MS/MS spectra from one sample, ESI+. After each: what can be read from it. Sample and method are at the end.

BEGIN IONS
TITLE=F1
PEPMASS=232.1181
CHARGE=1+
55.012 4
56.050 6 C3H6N+
57.070 63 C4H9+
84.044 89 C4H6NO+
85.065 33 C5H9O+
102.055 48 C4H8NO2+
130.050 95 C5H8NO3+
137.922 4
148.060 100 C5H10NO4+
197.152 5
209.777 5
232.115 6 precursor
END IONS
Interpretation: Likely formula C10H17NO5 ([M+H]+, ion C10H18NO5+). Class: Carboxylic acids and derivatives. Estimated probability 1.00. RT = 3.6 min.
Possible structures for C10H17NO5 [M+H]+ (probability): 0.32 CC(C)CC(=O)NC(CCC(=O)O)C(=O)O; 0.03 Glu-C5:0, CCCCC(=O)NC(CCC(=O)O)C(=O)O (in silico); 0.65 something else

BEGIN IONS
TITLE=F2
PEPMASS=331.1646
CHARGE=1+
72.081 10 C4H10N+
103.054 6 C8H7+
120.081 100 C8H10N+
166.086 43 C9H12NO2+
260.706 3
271.331 3
END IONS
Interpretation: Ion formula C18H23N2O4+; adduct and structure open. Class: Carboxylic acids and derivatives. Estimated probability 1.00. RT = 1.6 min.
Possible structures for C9H11NO2 [2M+H]+ (probability): 0.30 Phenylalanine, NC(Cc1ccccc1)C(=O)O; 0.70 something else

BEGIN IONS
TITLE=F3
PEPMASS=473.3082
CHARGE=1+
56.050 4 C3H6N+
70.065 19 C4H8N+
72.081 4 C4H10N+
84.081 100 C5H10N+
86.096 21 C5H12N+
101.107 6 C5H13N2+
120.905 3
129.102 35 C6H13N2O+
191.082 3
200.139 9 C9H18N3O2+
209.092 9 C10H13N2O3+
226.119 6 C10H16N3O3+
228.135 8 C10H18N3O3+
243.145 5 C10H19N4O3+
356.228 4
473.308 58 precursor
END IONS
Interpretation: Likely formula C21H40N6O6 ([M+H]+, ion C21H41N6O6+). Estimated probability 0.92. RT = 3.2 min.
Possible structures for C21H40N6O6 [M+H]+ (probability): 0.08 CC(C)CC(N)C(=O)NC(CC(N)=O)C(=O)NC(CCCCN)C(=O)NC(C(=O)O)C(C)C (in silico); 0.03 CC(C)CC(NC(=O)C(CC(N)=O)NC(=O)C(N)CCCCN)C(=O)NC(C(=O)O)C(C)C (in silico); 0.89 something else

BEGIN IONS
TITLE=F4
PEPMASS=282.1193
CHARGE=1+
134.096 5 C9H12N+
150.077 100 C6H8N5+
176.959 3
282.120 16 precursor
END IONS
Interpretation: Ion formula C11H16N5O4+; adduct and structure open. Estimated probability 0.97. RT = 1.3 min

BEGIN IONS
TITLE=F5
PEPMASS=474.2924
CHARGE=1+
70.065 7 C4H8N+
74.060 8 C3H8NO+
84.044 13 C4H6NO+
86.096 100 C5H12N+
131.117 20 C6H15N2O+
208.096 7 C11H14NO3+
233.149 8 C10H21N2O4+
242.148 31
246.296 6
326.170 7 C15H24N3O5+
343.196 8 C15H27N4O5+
404.255 7
END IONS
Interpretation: Likely formula C21H39N5O7 ([M+H]+, ion C21H40N5O7+). Estimated probability 0.98. RT = 3.8 min

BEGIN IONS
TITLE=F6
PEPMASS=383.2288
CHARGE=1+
60.045 25 C2H6NO+
70.065 100 C4H8N+
116.071 18 C5H10NO2+
120.081 22 C8H10N+
127.086 25 C6H11N2O+
127.112 6 C8H15O+
155.081 18 C7H11N2O2+
166.086 9 C9H12NO2+
218.044 7
229.154 26 C11H21N2O3+
253.119 6 C12H17N2O4+
286.175 7 C13H24N3O4+
383.227 16 precursor
END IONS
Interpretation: Likely formula C18H30N4O5 ([M+H]+, ion C18H31N4O5+). Class: Polypeptides. Estimated probability 0.93. RT = 3.7 min.
Possible structures for C18H30N4O5 [M+H]+ (probability): 0.10 CC(C)CC(NC(=O)C1CCCN1C(=O)C1CCCN1C(=O)CN)C(=O)O (in silico); 0.06 CCC(C)C(NC(=O)C1CCCN1C(=O)C1CCCN1C(=O)CN)C(=O)O (in silico); 0.84 something else

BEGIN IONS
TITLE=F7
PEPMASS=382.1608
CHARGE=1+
60.045 89 C2H6NO+
86.097 4 C5H12N+
102.055 5 C4H8NO2+
111.055 9 C5H7N2O+
112.039 10 C5H6NO2+
120.081 100 C8H10N+
132.080 5 C9H10N+
136.076 4
144.080 5 C10H10N+
166.086 43 C9H12NO2+
169.061 7 C7H9N2O3+
199.071 15 C8H11N2O4+
207.112 6 C11H15N2O2+
253.118 36 C12H17N2O4+
258.124 7 C14H16N3O2+
300.136 5
304.128 19 C15H18N3O4+
346.141 23 C17H20N3O5+
369.798 4
373.460 4
END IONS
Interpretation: Likely formula C17H23N3O7 ([M+H]+, ion C17H24N3O7+). Class: Polypeptides. Estimated probability 1.00. RT = 3.7 min.
Possible structures for C17H23N3O7 [M+H]+ (probability): 0.17 CC(=O)NC(CO)C(=O)NC(CO)C(=O)NC(Cc1ccccc1)C(=O)O (in silico); 0.03 Glu-Ser-Phe, NC(CCC(=O)O)C(=O)NC(CO)C(=O)NC(Cc1ccccc1)C(=O)O; 0.80 something else

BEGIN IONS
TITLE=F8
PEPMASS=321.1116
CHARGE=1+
56.050 37 C3H6N+
61.011 35 C2H5S+
70.065 13 C4H8N+
74.085 5
84.044 49 C4H6NO+
98.060 14 C5H8NO+
102.055 17 C4H8NO2+
104.053 57 C4H10NS+
130.050 21 C5H8NO3+
146.063 37 C6H12NOS+
148.060 100 C5H10NO4+
170.063 7 C8H12NOS+
171.040 7 C6H7N2O4+
174.058 16 C7H12NO2S+
226.252 6
END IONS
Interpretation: Likely formula C12H20N2O6S ([M+H]+, ion C12H21N2O6S+). Class: Carboxylic acids and derivatives. Estimated probability 1.00. RT = 3.2 min.
Possible structures for C12H20N2O6S [M+H]+ (probability): 0.23 CSCCC(NC(C)=O)C(=O)NC(CCC(=O)O)C(=O)O (in silico); 0.77 something else

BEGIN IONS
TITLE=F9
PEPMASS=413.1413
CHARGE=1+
70.065 5
119.035 4 C5H3N4+
120.066 9 C4H10NO3+ from *NC(C(=O)O)C(C)O
136.062 100 C5H6N5+ protonated adenine
162.041 67 C6H4N5O+
281.069 4
281.099 58 C10H13N6O4+ from *n1cnc2c(NC(=O)NC(C(=O)O)C(C)O)ncnc21
END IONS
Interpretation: C15H20N6O8, seen as [M+H]+. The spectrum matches N6-Threonylcarbamoyladenosine, CC(O)C(NC(=O)Nc1ncnc2c1ncn2C1OC(CO)C(O)C1O)C(=O)O (MSI level 2). (Nucleosides, nucleotides, and analogues / Purine nucleosides). RT = 3.3 min

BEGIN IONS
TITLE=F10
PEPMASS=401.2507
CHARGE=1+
60.056 9
70.065 45 C4H8N+
84.080 4 C5H10N+
86.060 5 C4H8NO+
86.096 100 C5H12N+
91.063 4
112.087 7 C5H10N3+
114.055 3
115.086 4 C5H11N2O+
116.071 15 C5H10NO2+
130.098 6 C5H12N3O+
156.113 9 C7H14N3O+
158.092 14 C6H12N3O2+
175.119 25 C6H15N4O2+
271.176 9 C12H23N4O3+
401.250 91 precursor
END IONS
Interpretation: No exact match. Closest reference: Pyroglutamylisoleucylarginine, CCC(C)C(NC(=O)C1CCC(=O)N1)C(=O)NC(CCCN=C(N)N)C(=O)O ([M+H]+ 399.2350), shifted by +2.0157 (+H2). So [M+H]+ of C17H32N6O5. The scaffold is a hypothesis. RT = 3.3 min

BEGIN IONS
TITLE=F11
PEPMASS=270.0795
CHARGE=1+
58.995 5 C2H3S+
76.021 3
91.068 5
106.065 5 C7H8N+
121.011 20 C7H5S+
132.011 7 C4H6NO2S+
134.059 4 C8H8NO+
149.005 100 C8H5OS+
149.059 4
150.054 4
151.021 4
151.074 3
165.078 14 C9H11NO2+•
166.087 8 C9H12NO2+
174.068 5
181.032 32 C9H9O2S+
196.905 3
207.048 4
224.073 3
270.079 33 precursor
END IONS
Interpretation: Likely formula C12H15NO4S ([M+H]+, ion C12H16NO4S+). Class: Carboxylic acids and derivatives. Estimated probability 0.97. RT = 3.3 min.
Possible structures for C12H15NO4S [M+H]+ (probability): 0.15 COc1cc(CC2NC(C(=O)O)CS2)ccc1O (in silico); 0.85 something else

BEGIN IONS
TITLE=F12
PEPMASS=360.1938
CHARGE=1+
70.065 100 C4H8N+
72.081 4 C4H10N+
86.096 20 C5H12N+
183.149 15 C10H19N2O+
211.144 12 C11H19N2O2+
247.110 5 C10H19N2O3S+
263.139 7 C14H19N2O3+
360.192 11 precursor
END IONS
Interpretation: Likely formula C16H29N3O4S ([M+H]+, ion C16H30N3O4S+). Estimated probability 0.96. RT = 3.8 min

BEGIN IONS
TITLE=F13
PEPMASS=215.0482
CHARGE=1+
97.076 9 C5H9N2+
125.071 68 C6H9N2O+
141.066 7 C6H9N2O2+
151.050 6 C7H7N2O2+
169.061 100 C7H9N2O3+
215.048 20 precursor
END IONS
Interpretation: Tentative composition C8H11N2O3S+. Estimated probability 0.80. RT = 1.5 min

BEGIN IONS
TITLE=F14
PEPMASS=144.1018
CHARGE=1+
56.050 13 C3H6N+
58.065 7 C3H8N+
58.943 8
59.941 6
61.948 5
62.929 5
69.070 11 C5H9+
70.065 38 C4H8N+
74.060 6 C3H8NO+
75.004 5
75.945 5
81.069 5 C6H9+
84.044 40 C4H6NO+
84.960 42
86.096 12 C5H12N+
88.039 100 C3H6NO2+
98.060 81 C5H8NO+
98.096 52 C6H12N+
102.055 7 C4H8NO2+
102.970 7
105.121 5
116.107 19 C6H14NO+
116.972 31
117.980 7
121.966 17
126.054 7
144.102 14 precursor
END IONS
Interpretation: Ion formula C7H14NO2+; adduct and structure open. Estimated probability 0.99. RT = 1.3 min

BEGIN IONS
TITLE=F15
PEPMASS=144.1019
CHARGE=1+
56.050 9 C3H6N+
56.965 4
59.941 7
69.070 11 C5H9+
70.065 41 C4H8N+
74.024 5 C2H4NO2+
74.060 5 C3H8NO+
81.000 5
81.034 4 C5H5O+
81.070 8 C6H9+
84.044 45 C4H6NO+
84.081 6 C5H10N+
84.960 45
88.039 56 C3H6NO2+
98.060 100 C5H8NO+
98.096 34 C6H12N+
102.092 6
102.971 5
116.107 10 C6H14NO+
116.972 35
117.980 12
126.055 8
132.957 6
144.102 16 precursor
END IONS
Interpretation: Ion formula C7H14NO2+; adduct and structure open. Estimated probability 0.99. RT = 2.0 min

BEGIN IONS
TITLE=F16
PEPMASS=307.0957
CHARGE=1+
56.050 55 C3H6N+
61.011 39 C2H5S+
73.074 6
88.040 7 C3H6NO2+
91.062 14
98.060 28 C5H8NO+
104.053 100 C4H10NS+
113.870 7
116.035 8 C4H6NO3+
134.045 25 C4H8NO4+
146.064 79 C6H12NOS+
174.058 36 C7H12NO2S+
END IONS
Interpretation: Likely formula C11H18N2O6S ([M+H]+, ion C11H19N2O6S+). Class: Carboxylic acids and derivatives. Estimated probability 1.00. RT = 2.9 min.
Possible structures for C11H18N2O6S [M+H]+ (probability): 0.23 CSCCC(NC(C)=O)C(=O)NC(CC(=O)O)C(=O)O (in silico); 0.77 something else

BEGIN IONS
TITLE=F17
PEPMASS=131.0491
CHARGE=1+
55.935 6
71.929 10
72.937 5
85.047 3
86.060 4
86.096 11
88.004 3
89.940 5
90.948 7
95.049 5
103.054 100 C8H7+
107.950 8
125.961 15
END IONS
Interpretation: Cinnamic acid, C9H8O2, [M+H-H2O]+, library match (level 2). SMILES O=C(O)C=Cc1ccccc1. Belongs to Phenylpropanoids and polyketides / Cinnamic acids and derivatives. RT = 1.4 min

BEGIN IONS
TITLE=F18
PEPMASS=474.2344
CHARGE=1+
70.065 100 C4H8N+
74.060 9 C3H8NO+
84.044 7 C4H6NO+
84.081 9 C5H10N+
86.096 9 C5H12N+
141.102 31 C7H13N2O+
144.831 5
145.097 6 C6H13N2O2+
146.060 7 C9H8NO+
169.097 30 C8H13N2O2+
188.070 34 C11H10NO2+
205.097 15 C11H13N2O2+
245.091 7 C13H13N2O3+
270.144 27 C12H20N3O4+
288.134 6 C15H18N3O3+
306.145 27 C15H20N3O4+
391.941 6
456.223 9 C23H30N5O5+
474.230 29 precursor
END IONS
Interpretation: Likely formula C23H31N5O6 ([M+H]+, ion C23H32N5O6+). Class: Polypeptides. Estimated probability 0.99. RT = 3.7 min.
Possible structures for C23H31N5O6 [M+H]+ (probability): 0.21 CC(NC(=O)C1CCCN1)C(=O)NC(C(=O)NC(Cc1c[nH]c2ccccc12)C(=O)O)C(C)O (in silico); 0.79 something else

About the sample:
Organism or sample type: Mus musculus
Instrument: Q Exactive
Material: feces
Extract: 70% methanol
Genotype: wild type
Project: BAAT knockout mouse metabolome
Accession: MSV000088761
